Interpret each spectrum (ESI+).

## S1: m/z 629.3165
415.2195   999; 284.1242   664 <C12H18N3O5+>; 155.0821   398 <C7H11N2O2+>; 416.2217   238; 243.1338   220; 187.0714   157; 256.1279   112; 285.1268   107; 187.1079   94 <C8H15N2O3+>; 197.1278   94 <C10H17N2O2+>
Annotation?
C27H45N6O11+; most likely C27H44N6O11 as [M+H]+. No structure assigned. Confidence 0.94. Eluted at 3.0 min.

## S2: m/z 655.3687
427.2552   999; 428.2578   237; 245.1134   199; 330.2033   162; 211.1437   139 <C11H19N2O2+>; 183.1497   117 <C10H19N2O+>; 308.1959   105; 200.1389   74 <C9H18N3O2+>; 195.1134   58 <C10H15N2O2+>; 429.2616   55
Best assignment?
C30H51N6O10+; most likely C30H50N6O10 as [M+H]+. No structure assigned. Likely class: Polypeptides. Confidence 0.93. Eluted at 3.3 min.

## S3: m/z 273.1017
273.1017   999 <C18H13N2O+ precursor>; 256.0990   471; 245.1056   282 <C17H13N2+ (CO lost)>; 255.0910   104 <C18H11N2+ (H2O lost)>; 257.1016   96; 271.0864   91; 243.0922   76 <C17H11N2+ (CH2O lost)>; 217.0878   55; 218.0947   55 <C16H12N+ (C2HNO lost)>; 246.1081   50
Best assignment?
C18H13N2O+; most likely C18H12N2O as [M+H]+. No structure assigned. Confidence 0.91. Eluted at 4.0 min.
Candidates for C18H12N2O [M+H]+, with the chance of each: 5,7-dihydroindolo[2,3-b]carbazol-6-ol, Oc1c2[nH]c3ccccc3c2cc2c1[nH]c1ccccc12: 0.34 | 3-(quinolin-4-ylmethylidene)-1H-indol-2-one, O=C1Nc2ccccc2C1=Cc1ccnc2ccccc12: 0.08 | something else: 0.58

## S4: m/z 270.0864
167.0603   999 <C11H7N2+>; 185.0709   459 <C11H9N2O+ (C3H3NO2 lost)>; 168.0639   143; 140.0489   133 <C10H6N+>; 224.0794   109 <C13H10N3O+ (CH2O2 lost)>; 213.0661   104 <C12H9N2O2+ (C2H3NO lost)>; 186.0713   104; 195.0567   59 <C12H7N2O+ (C2H5NO2 lost)>; 110.0668   33; 214.0698   30
Annotation?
C14H12N3O3+; most likely C14H11N3O3 as [M+H]+. No structure assigned. Likely class: Carboxylic acids and derivatives. Confidence 0.98. Eluted at 4.6 min.
Candidates for C14H11N3O3 [M+H]+, with the chance of each: O=C(O)CNC(=O)c1cc2c(cn1)[nH]c1ccccc12 (in silico): 0.09 | O=C(O)CNC(=O)c1nccc2c1[nH]c1ccccc12 (in silico): 0.08 | something else: 0.83

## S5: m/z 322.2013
276.1967   999 <C17H26NO2+ (CH2O2 lost)>; 322.2016   681 <C18H28NO4+ precursor>; 304.1910   560 <C18H26NO3+ (H2O lost)>; 192.0643   411 <C10H10NO3+>; 234.1078   324; 196.0575   316; 305.1901   301; 206.0816   262 <C11H12NO3+>; 135.1156   244 <C10H15+>; 178.0496   223 <C9H8NO3+>
What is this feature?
The ion is C18H28NO4+. Confidence 0.97. Eluted at 6.5 min.

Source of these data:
Source given for the study: environmental samples
Acquired on: maXis
Preparation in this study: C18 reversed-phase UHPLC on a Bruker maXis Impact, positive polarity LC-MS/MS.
Sample: setting: cave; material: bacterial isolate
Dataset: Cave Bacteria Metabolic Profiling
MassIVE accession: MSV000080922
